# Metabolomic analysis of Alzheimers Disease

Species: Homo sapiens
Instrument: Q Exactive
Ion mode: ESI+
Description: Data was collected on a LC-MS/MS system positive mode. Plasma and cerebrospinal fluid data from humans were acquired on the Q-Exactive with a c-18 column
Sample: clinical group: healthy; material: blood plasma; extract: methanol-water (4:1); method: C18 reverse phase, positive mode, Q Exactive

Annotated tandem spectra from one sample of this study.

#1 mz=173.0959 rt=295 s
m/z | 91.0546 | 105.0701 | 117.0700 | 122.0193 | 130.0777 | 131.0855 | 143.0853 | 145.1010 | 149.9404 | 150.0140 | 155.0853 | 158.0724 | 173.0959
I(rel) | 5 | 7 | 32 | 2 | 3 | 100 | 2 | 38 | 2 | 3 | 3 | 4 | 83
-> Ion formula C12H13O+; adduct and structure open. Estimated probability 0.99.
Fragment ions: m/z 173.0959 C12H13O+ (precursor); m/z 145.1010 C11H13+ (CO lost); m/z 131.0855 C10H11+ (C2H2O lost); m/z 117.0700 C9H9+ (C3H4O lost); m/z 105.0701 C8H9+ (C4H4O lost); m/z 91.0546 C7H7+ (C5H6O lost)

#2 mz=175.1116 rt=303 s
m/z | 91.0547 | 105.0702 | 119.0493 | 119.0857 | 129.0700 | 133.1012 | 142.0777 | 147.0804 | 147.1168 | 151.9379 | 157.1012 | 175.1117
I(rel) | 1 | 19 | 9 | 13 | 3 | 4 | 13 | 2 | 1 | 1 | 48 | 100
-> Ion formula C12H15O+; adduct and structure open. Estimated probability 1.00.
Structure candidates for C12H14O [M+H]+, most likely first: Cc1ccc2c(c1)C(=O)CCC2C: 0.19; not listed: 0.81
Fragment ions: m/z 175.1117 C12H15O+ (precursor); m/z 157.1012 C12H13+ (H2O lost); m/z 147.0804 C10H11O+ (C2H4 lost); m/z 142.0777 C11H10+•; m/z 133.1012 C10H13+ (C2H2O lost); m/z 129.0700 C10H9+ (C2H6O lost); m/z 119.0857 C9H11+ (C3H4O lost); m/z 119.0493 C8H7O+ (C4H8 lost); m/z 105.0702 C8H9+ (C4H6O lost)

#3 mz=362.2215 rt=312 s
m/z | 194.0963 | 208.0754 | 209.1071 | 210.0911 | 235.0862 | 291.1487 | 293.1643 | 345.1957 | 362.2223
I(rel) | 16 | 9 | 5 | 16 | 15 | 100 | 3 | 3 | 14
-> Not annotated.

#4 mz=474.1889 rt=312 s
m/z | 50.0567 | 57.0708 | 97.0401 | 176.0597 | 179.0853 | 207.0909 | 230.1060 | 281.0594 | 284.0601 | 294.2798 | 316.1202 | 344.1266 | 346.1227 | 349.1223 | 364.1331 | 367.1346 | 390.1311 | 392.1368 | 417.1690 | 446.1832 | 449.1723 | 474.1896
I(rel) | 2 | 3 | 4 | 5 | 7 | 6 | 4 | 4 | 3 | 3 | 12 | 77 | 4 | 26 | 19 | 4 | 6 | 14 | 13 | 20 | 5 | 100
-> No confident match or formula.

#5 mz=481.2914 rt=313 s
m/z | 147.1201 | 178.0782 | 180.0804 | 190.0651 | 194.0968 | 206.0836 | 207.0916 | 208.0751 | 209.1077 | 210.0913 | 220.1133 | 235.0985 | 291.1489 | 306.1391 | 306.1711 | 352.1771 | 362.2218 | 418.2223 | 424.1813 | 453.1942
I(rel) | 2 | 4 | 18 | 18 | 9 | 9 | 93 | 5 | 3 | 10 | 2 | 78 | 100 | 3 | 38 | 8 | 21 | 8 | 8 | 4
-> Ion C26H37N6O3+, likely [M+NH4]+ of C26H33N5O3; structure open. Likely class: Carboxylic acids and derivatives. Estimated probability 0.91.
Structure candidates for C26H33N5O3 [M+NH4]+, most likely first: CCCCC(=O)N(Cc1ccc(-c2ccccc2-c2nn[nH]n2)cc1)C(C(=O)OCC)C(C)C: 0.48; CCCCC(=O)N(Cc1ccc(-c2ccccc2-c2nn[nH]n2)cc1)C(CCC)C(=O)OCC: 0.03; not listed: 0.49
Fragment ions: m/z 362.2218 C21H26N6+•; m/z 352.1771 C19H22N5O2+; m/z 306.1711 C18H20N5+; m/z 291.1489 C19H19N2O+; m/z 235.0985 C14H11N4+; m/z 210.0913 C14H12NO+; m/z 207.0916 C14H11N2+; m/z 194.0968 C14H12N+; m/z 190.0651 C14H8N+; m/z 180.0804 C13H10N+

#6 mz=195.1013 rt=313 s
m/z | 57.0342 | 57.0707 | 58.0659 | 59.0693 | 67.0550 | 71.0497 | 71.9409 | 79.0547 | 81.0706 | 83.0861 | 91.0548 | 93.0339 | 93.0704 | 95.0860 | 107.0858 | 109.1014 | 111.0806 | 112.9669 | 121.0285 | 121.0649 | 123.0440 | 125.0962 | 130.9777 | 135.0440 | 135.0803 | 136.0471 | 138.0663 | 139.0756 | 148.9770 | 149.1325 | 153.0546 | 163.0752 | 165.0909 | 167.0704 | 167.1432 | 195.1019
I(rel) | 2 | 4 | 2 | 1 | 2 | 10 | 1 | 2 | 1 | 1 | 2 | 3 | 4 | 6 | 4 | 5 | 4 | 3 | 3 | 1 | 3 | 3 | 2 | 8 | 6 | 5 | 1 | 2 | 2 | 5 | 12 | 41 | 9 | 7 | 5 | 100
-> Ion formula C11H15O3+; adduct and structure open. Estimated probability 1.00.
Fragment ions: m/z 195.1019 C11H15O3+ (precursor); m/z 167.0704 C9H11O3+ (C2H4 lost); m/z 165.0909 C10H13O2+ (CH2O lost); m/z 163.0752 C10H11O2+ (CH4O lost); m/z 153.0546 C8H9O3+ (C3H6 lost); m/z 139.0756 C8H11O2+ (C3H4O lost); m/z 135.0803 C9H11O+ (C2H4O2 lost); m/z 135.0440 C8H7O2+ (C3H8O lost); m/z 125.0962 C8H13O+ (C3H2O2 lost); m/z 123.0440 C7H7O2+ (C4H8O lost); m/z 121.0285 C7H5O2+ (C4H10O lost); m/z 111.0806 C7H11O+ (C4H4O2 lost); m/z 109.1014 C8H13+ (C3H2O3 lost); m/z 107.0858 C8H11+ (C3H4O3 lost); m/z 95.0860 C7H11+; m/z 93.0704 C7H9+; m/z 93.0339 C6H5O+; m/z 91.0548 C7H7+; m/z 79.0547 C6H7+; m/z 71.0497 C4H7O+; m/z 67.0550 C5H7+; m/z 57.0707 C4H9+

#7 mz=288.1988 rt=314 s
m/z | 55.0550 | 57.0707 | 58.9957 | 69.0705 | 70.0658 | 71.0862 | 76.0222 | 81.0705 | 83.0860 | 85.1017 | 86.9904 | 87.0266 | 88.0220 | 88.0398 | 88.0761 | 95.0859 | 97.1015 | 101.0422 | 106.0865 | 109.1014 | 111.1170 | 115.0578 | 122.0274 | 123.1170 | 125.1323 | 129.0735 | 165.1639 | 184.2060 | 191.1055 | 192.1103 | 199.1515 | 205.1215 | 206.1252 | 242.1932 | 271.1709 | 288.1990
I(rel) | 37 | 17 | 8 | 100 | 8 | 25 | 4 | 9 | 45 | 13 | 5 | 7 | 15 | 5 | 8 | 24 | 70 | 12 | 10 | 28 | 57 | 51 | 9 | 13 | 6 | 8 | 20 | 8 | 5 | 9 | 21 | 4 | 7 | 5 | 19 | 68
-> Ion C15H30NO2S+, likely [M+H]+ of C15H29NO2S; structure open. Likely class: Carboxylic acids and derivatives. Estimated probability 0.98.
Structure candidates for C15H29NO2S [M+H]+, most likely first: 2-undecyl-1,3-thiazolidine-4-carboxylic Acid, CCCCCCCCCCCC1NC(C(=O)O)CS1: 0.21; CCCCCCCCCC=CCNC(CS)C(=O)O (in silico): 0.15; not listed: 0.64
Fragment ions: m/z 288.1990 C15H30NO2S+ (precursor); m/z 242.1932 C14H28NS+ (CH2O2 lost); m/z 199.1515 C12H23S+ (C3H7NO2 lost); m/z 184.2060 C12H26N+; m/z 165.1639 C12H21+; m/z 129.0735 C7H13S+; m/z 125.1323 C9H17+; m/z 123.1170 C9H15+; m/z 122.0274 C3H8NO2S+; m/z 115.0578 C6H11S+; m/z 111.1170 C8H15+; m/z 109.1014 C8H13+; m/z 106.0865 C4H12NO2+; m/z 101.0422 C5H9S+; m/z 97.1015 C7H13+; m/z 95.0859 C7H11+; m/z 88.0761 C4H10NO+; m/z 88.0398 C3H6NO2+; m/z 88.0220 C3H6NS+; m/z 87.0266 C4H7S+; m/z 86.9904 C3H3OS+; m/z 85.1017 C6H13+; m/z 83.0860 C6H11+; m/z 81.0705 C6H9+; m/z 71.0862 C5H11+; m/z 70.0658 C4H8N+; m/z 69.0705 C5H9+; m/z 58.9957 C2H3S+; m/z 57.0707 C4H9+; m/z 55.0550 C4H7+

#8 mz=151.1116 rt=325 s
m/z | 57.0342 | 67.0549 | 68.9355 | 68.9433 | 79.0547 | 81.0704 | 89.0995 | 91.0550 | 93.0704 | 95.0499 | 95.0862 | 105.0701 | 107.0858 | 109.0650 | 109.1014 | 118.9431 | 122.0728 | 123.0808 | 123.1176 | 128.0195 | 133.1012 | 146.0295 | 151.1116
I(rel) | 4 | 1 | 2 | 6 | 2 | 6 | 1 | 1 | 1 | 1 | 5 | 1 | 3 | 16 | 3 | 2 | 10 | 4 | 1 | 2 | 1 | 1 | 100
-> Ion formula C10H15O+; adduct and structure open. Estimated probability 0.99.
Fragment ions: m/z 151.1116 C10H15O+ (precursor); m/z 133.1012 C10H13+ (H2O lost); m/z 123.1176 C9H15+ (CO lost); m/z 123.0808 C8H11O+ (C2H4 lost); m/z 122.0728 C8H10O+•; m/z 109.1014 C8H13+ (C2H2O lost); m/z 109.0650 C7H9O+ (C3H6 lost); m/z 107.0858 C8H11+ (C2H4O lost); m/z 105.0701 C8H9+ (C2H6O lost); m/z 95.0862 C7H11+ (C3H4O lost); m/z 95.0499 C6H7O+ (C4H8 lost); m/z 93.0704 C7H9+ (C3H6O lost); m/z 91.0550 C7H7+ (C3H8O lost); m/z 81.0704 C6H9+ (C4H6O lost); m/z 79.0547 C6H7+ (C4H8O lost); m/z 67.0549 C5H7+ (C5H8O lost); m/z 57.0342 C3H5O+ (C7H10 lost)

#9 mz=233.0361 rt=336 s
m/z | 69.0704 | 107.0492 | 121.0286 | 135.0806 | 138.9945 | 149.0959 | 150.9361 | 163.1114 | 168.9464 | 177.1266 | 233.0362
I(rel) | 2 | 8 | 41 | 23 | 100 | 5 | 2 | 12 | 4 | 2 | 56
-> Ion C13H10ClO2+, likely [M+H]+ of C13H9ClO2; structure open. Likely class: Benzene and substituted derivatives. Estimated probability 0.97.
Structure candidates for C13H9ClO2 [M+H]+, most likely first: 4-Chloro-4'-hydroxybenzophenone, O=C(c1ccc(O)cc1)c1ccc(Cl)cc1: 0.11; not listed: 0.89
Fragment ions: m/z 233.0362 C13H10ClO2+ (precursor); m/z 138.9945 C7H4ClO+ (C6H6O lost); m/z 121.0286 C7H5O2+; m/z 107.0492 C7H7O+

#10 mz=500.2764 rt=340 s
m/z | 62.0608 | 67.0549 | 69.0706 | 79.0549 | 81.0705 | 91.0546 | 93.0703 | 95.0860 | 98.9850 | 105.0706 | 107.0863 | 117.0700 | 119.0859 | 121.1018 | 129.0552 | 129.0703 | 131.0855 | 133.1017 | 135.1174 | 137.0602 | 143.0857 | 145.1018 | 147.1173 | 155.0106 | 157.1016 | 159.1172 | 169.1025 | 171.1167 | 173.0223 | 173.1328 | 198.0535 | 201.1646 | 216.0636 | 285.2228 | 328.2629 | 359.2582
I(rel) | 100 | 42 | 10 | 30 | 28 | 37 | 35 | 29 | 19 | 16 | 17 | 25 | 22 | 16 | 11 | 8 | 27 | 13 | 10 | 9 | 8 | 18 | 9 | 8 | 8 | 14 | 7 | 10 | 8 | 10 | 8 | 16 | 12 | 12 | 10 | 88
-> [M+H]+ of LPE 20:5, C25H42NO7P (rule-based lipid annotation).
Fragment ions: m/z 359.2582 C23H35O3+; m/z 285.2228 C20H29O+; m/z 216.0636 C5H15NO6P+; m/z 201.1646 C15H21+; m/z 198.0535 C5H13NO5P+; m/z 173.1328 C13H17+; m/z 173.0223 C3H10O6P+; m/z 171.1167 C13H15+; m/z 169.1025 C13H13+; m/z 159.1172 C12H15+; m/z 157.1016 C12H13+; m/z 155.0106 C3H8O5P+; m/z 147.1173 C11H15+; m/z 145.1018 C11H13+; m/z 143.0857 C11H11+; m/z 137.0602 C8H9O2+; m/z 135.1174 C10H15+; m/z 133.1017 C10H13+; m/z 131.0855 C10H11+; m/z 129.0703 C10H9+; m/z 129.0552 C6H9O3+; m/z 121.1018 C9H13+; m/z 119.0859 C9H11+; m/z 117.0700 C9H9+; m/z 107.0863 C8H11+; m/z 105.0706 C8H9+; m/z 98.9850 H4O4P+; m/z 95.0860 C7H11+; m/z 93.0703 C7H9+; m/z 91.0546 C7H7+; m/z 81.0705 C6H9+; m/z 79.0549 C6H7+; m/z 69.0706 C5H9+; m/z 67.0549 C5H7+; m/z 62.0608 C2H8NO+

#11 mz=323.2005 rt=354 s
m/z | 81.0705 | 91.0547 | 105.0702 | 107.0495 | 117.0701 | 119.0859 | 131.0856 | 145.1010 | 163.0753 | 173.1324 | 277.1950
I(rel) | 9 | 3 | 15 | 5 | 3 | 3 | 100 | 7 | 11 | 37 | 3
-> Ion C22H27O2+, likely [M+H]+ of C22H26O2; structure open. Estimated probability 0.70.
Fragment ions: m/z 173.1324 C13H17+; m/z 163.0753 C10H11O2+; m/z 145.1010 C11H13+; m/z 131.0856 C10H11+; m/z 107.0495 C7H7O+; m/z 105.0702 C8H9+; m/z 81.0705 C6H9+

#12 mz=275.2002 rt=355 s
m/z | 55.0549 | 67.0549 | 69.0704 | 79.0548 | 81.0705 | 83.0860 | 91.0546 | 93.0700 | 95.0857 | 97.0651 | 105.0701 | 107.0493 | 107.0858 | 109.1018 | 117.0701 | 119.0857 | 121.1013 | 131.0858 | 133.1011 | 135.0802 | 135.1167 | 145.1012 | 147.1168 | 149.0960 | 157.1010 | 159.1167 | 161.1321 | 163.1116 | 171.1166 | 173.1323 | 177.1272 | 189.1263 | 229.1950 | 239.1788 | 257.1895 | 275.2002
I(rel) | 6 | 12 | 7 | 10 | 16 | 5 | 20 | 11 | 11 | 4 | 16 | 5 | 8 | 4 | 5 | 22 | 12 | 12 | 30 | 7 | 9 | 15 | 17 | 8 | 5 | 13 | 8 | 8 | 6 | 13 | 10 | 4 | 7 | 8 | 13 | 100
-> Ion formula C18H27O2+; adduct and structure open. Likely class: Fatty Acyls. Estimated probability 1.00.
Fragment ions: m/z 275.2002 C18H27O2+ (precursor); m/z 229.1950 C17H25+ (CH2O2 lost); m/z 177.1272 C12H17O+ (C6H10O lost); m/z 173.1323 C13H17+; m/z 171.1166 C13H15+; m/z 163.1116 C11H15O+; m/z 161.1321 C12H17+; m/z 159.1167 C12H15+; m/z 157.1010 C12H13+; m/z 149.0960 C10H13O+; m/z 147.1168 C11H15+; m/z 145.1012 C11H13+; m/z 135.1167 C10H15+; m/z 135.0802 C9H11O+; m/z 133.1011 C10H13+; m/z 131.0858 C10H11+; m/z 121.1013 C9H13+; m/z 119.0857 C9H11+; m/z 117.0701 C9H9+; m/z 109.1018 C8H13+; m/z 107.0858 C8H11+; m/z 107.0493 C7H7O+; m/z 105.0701 C8H9+; m/z 97.0651 C6H9O+; m/z 95.0857 C7H11+; m/z 93.0700 C7H9+; m/z 91.0546 C7H7+; m/z 83.0860 C6H11+; m/z 81.0705 C6H9+; m/z 79.0548 C6H7+; m/z 69.0704 C5H9+; m/z 67.0549 C5H7+; m/z 55.0549 C4H7+

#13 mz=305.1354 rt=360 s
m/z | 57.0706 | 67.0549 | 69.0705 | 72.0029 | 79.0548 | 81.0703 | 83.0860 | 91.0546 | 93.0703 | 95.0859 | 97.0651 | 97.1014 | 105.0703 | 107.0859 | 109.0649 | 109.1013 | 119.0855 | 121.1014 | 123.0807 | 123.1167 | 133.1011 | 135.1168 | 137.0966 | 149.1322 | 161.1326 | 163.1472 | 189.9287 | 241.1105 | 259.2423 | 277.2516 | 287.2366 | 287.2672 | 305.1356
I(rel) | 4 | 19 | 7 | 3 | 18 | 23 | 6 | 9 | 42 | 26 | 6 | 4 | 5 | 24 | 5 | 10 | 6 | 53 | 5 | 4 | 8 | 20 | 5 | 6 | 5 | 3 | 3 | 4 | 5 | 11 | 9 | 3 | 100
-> Ion C15H22NaO5+, likely [M+Na]+ of C15H22O5; structure open. Estimated probability 0.99.
Structure candidates for C15H22O5 [M+Na]+, most likely first: artemisinin, CC1CCC2C(C)C(=O)OC3OC4(C)CCC1C32OO4: 0.09; 3,4-dimethyl-5-carboxyethyl-2-furanhexanoic acid, Cc1c(CCCCCC(=O)O)oc(CCC(=O)O)c1C: 0.05; CC1CCC2C(C)C(=O)OC3OC4(C)OC32C1CC4O: 0.04; not listed: 0.82
Fragment ions: m/z 305.1356 C15H22NaO5+ (precursor); m/z 161.1326 C12H17+; m/z 149.1322 C11H17+; m/z 137.0966 C9H13O+; m/z 135.1168 C10H15+; m/z 133.1011 C10H13+; m/z 123.1167 C9H15+; m/z 123.0807 C8H11O+; m/z 121.1014 C9H13+; m/z 119.0855 C9H11+; m/z 109.1013 C8H13+; m/z 109.0649 C7H9O+; m/z 107.0859 C8H11+; m/z 105.0703 C8H9+; m/z 97.1014 C7H13+; m/z 97.0651 C6H9O+; m/z 95.0859 C7H11+; m/z 93.0703 C7H9+; m/z 91.0546 C7H7+; m/z 83.0860 C6H11+; m/z 81.0703 C6H9+; m/z 79.0548 C6H7+; m/z 69.0705 C5H9+; m/z 67.0549 C5H7+; m/z 57.0706 C4H9+

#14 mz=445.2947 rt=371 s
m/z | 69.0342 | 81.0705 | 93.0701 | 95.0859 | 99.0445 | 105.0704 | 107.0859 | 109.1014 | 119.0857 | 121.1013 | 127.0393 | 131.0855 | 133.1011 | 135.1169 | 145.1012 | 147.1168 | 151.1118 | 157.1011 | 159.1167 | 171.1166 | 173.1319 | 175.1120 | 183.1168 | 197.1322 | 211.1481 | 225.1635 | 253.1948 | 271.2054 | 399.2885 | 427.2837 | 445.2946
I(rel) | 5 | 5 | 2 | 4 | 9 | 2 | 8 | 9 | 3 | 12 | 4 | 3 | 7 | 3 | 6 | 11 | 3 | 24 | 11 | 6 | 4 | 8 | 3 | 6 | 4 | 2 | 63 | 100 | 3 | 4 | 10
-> Ion formula C27H41O5+; adduct and structure open. Likely class: Steroids and steroid derivatives. Estimated probability 1.00.
Fragment ions: m/z 445.2946 C27H41O5+ (precursor); m/z 271.2054 C19H27O+; m/z 253.1948 C19H25+; m/z 211.1481 C16H19+; m/z 197.1322 C15H17+; m/z 175.1120 C12H15O+; m/z 171.1166 C13H15+; m/z 159.1167 C12H15+; m/z 157.1011 C12H13+; m/z 147.1168 C11H15+; m/z 145.1012 C11H13+; m/z 133.1011 C10H13+; m/z 121.1013 C9H13+; m/z 109.1014 C8H13+; m/z 107.0859 C8H11+; m/z 99.0445 C5H7O2+; m/z 95.0859 C7H11+; m/z 81.0705 C6H9+; m/z 69.0342 C4H5O+

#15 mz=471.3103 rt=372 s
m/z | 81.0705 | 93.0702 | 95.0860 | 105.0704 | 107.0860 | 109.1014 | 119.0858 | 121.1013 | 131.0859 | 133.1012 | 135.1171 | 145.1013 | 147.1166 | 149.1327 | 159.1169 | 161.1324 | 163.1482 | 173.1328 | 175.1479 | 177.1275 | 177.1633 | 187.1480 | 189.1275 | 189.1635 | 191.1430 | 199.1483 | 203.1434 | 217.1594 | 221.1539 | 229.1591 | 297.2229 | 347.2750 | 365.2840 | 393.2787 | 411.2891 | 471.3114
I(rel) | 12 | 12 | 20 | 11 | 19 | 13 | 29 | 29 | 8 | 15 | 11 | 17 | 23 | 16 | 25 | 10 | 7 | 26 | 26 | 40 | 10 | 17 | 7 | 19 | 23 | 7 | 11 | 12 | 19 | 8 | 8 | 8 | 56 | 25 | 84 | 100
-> Ion formula C29H43O5+; adduct and structure open. Estimated probability 1.00.
Fragment ions: m/z 471.3114 C29H43O5+ (precursor); m/z 411.2891 C27H39O3+ (C2H4O2 lost); m/z 393.2787 C27H37O2+ (C2H6O3 lost); m/z 365.2840 C26H37O+; m/z 347.2750 C26H35+; m/z 297.2229 C21H29O+; m/z 229.1591 C16H21O+; m/z 221.1539 C14H21O2+; m/z 217.1594 C15H21O+; m/z 203.1434 C14H19O+; m/z 199.1483 C15H19+; m/z 191.1430 C13H19O+; m/z 189.1635 C14H21+; m/z 189.1275 C13H17O+; m/z 187.1480 C14H19+; m/z 177.1633 C13H21+; m/z 177.1275 C12H17O+; m/z 175.1479 C13H19+; m/z 173.1328 C13H17+; m/z 163.1482 C12H19+; m/z 161.1324 C12H17+; m/z 159.1169 C12H15+; m/z 149.1327 C11H17+; m/z 147.1166 C11H15+; m/z 145.1013 C11H13+; m/z 135.1171 C10H15+; m/z 133.1012 C10H13+; m/z 131.0859 C10H11+; m/z 121.1013 C9H13+; m/z 119.0858 C9H11+; m/z 109.1014 C8H13+; m/z 107.0860 C8H11+; m/z 105.0704 C8H9+; m/z 95.0860 C7H11+; m/z 93.0702 C7H9+; m/z 81.0705 C6H9+

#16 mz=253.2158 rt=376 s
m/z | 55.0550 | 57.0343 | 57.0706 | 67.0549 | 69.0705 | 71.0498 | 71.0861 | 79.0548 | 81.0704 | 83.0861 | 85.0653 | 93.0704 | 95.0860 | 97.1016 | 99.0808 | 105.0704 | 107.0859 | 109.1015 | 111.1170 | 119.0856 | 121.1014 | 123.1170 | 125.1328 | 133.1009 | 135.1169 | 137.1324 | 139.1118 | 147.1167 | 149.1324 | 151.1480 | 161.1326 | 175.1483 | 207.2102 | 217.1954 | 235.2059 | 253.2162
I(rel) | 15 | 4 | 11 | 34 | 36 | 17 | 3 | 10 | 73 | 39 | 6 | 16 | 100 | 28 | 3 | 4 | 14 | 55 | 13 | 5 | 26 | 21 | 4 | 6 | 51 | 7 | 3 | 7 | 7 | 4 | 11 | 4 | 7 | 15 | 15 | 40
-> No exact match. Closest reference: FA 18:1;O2 ([M+H-H2O]+ 297.2424), shifted by -44.0262 (-C2H4O). That gives C16H29O2+. Treat the relationship as a lead only.
Fragment ions: m/z 253.2162 C16H29O2+ (precursor); m/z 235.2059 C16H27O+ (H2O lost); m/z 217.1954 C16H25+ (2 H2O lost); m/z 151.1480 C11H19+; m/z 149.1324 C11H17+; m/z 139.1118 C9H15O+; m/z 137.1324 C10H17+; m/z 135.1169 C10H15+; m/z 133.1009 C10H13+; m/z 123.1170 C9H15+; m/z 121.1014 C9H13+; m/z 119.0856 C9H11+; m/z 111.1170 C8H15+; m/z 109.1015 C8H13+; m/z 107.0859 C8H11+; m/z 105.0704 C8H9+; m/z 97.1016 C7H13+; m/z 95.0860 C7H11+; m/z 93.0704 C7H9+; m/z 85.0653 C5H9O+; m/z 83.0861 C6H11+; m/z 81.0704 C6H9+; m/z 79.0548 C6H7+; m/z 71.0861 C5H11+; m/z 71.0498 C4H7O+; m/z 69.0705 C5H9+; m/z 67.0549 C5H7+; m/z 57.0706 C4H9+; m/z 57.0343 C3H5O+; m/z 55.0550 C4H7+

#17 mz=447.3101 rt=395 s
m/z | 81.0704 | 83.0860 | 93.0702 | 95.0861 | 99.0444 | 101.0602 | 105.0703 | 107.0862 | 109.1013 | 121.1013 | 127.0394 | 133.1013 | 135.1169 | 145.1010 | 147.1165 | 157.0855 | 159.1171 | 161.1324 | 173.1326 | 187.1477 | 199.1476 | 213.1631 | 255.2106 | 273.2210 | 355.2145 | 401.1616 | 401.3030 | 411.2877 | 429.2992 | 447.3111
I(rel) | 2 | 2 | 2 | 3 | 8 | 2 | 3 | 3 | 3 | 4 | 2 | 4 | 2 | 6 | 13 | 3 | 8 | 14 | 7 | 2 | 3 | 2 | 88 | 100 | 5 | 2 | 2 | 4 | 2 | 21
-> Ion formula C27H43O5+; adduct and structure open. Likely class: Steroids and steroid derivatives. Estimated probability 1.00.
Fragment ions: m/z 447.3111 C27H43O5+ (precursor); m/z 273.2210 C19H29O+; m/z 255.2106 C19H27+; m/z 173.1326 C13H17+; m/z 161.1324 C12H17+; m/z 159.1171 C12H15+; m/z 147.1165 C11H15+; m/z 145.1010 C11H13+; m/z 99.0444 C5H7O2+

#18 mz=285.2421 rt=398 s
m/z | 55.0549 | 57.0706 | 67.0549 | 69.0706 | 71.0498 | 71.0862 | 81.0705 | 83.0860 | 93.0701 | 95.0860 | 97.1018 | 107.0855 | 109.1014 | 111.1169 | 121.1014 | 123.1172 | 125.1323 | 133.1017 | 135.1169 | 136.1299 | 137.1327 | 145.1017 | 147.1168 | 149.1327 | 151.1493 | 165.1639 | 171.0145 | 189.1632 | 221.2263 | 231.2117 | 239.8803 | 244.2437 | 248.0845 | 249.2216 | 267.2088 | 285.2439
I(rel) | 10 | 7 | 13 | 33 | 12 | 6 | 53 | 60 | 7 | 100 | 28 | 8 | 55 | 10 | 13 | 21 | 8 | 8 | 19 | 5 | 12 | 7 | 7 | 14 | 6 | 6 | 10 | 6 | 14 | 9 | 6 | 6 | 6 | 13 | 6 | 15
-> Ion formula C17H33O3+; adduct and structure open. Estimated probability 0.99.
Fragment ions: m/z 285.2439 C17H33O3+ (precursor); m/z 249.2216 C17H29O+ (2 H2O lost); m/z 231.2117 C17H27+ (3 H2O lost); m/z 221.2263 C16H29+ (CH2O2 + H2O lost); m/z 189.1632 C14H21+ (C3H12O3 lost); m/z 165.1639 C12H21+; m/z 151.1493 C11H19+; m/z 149.1327 C11H17+; m/z 147.1168 C11H15+; m/z 145.1017 C11H13+; m/z 137.1327 C10H17+; m/z 135.1169 C10H15+; m/z 133.1017 C10H13+; m/z 125.1323 C9H17+; m/z 123.1172 C9H15+; m/z 121.1014 C9H13+; m/z 111.1169 C8H15+; m/z 109.1014 C8H13+; m/z 107.0855 C8H11+; m/z 97.1018 C7H13+; m/z 95.0860 C7H11+; m/z 93.0701 C7H9+; m/z 83.0860 C6H11+; m/z 81.0705 C6H9+; m/z 71.0862 C5H11+; m/z 71.0498 C4H7O+; m/z 69.0706 C5H9+; m/z 67.0549 C5H7+; m/z 57.0706 C4H9+; m/z 55.0549 C4H7+
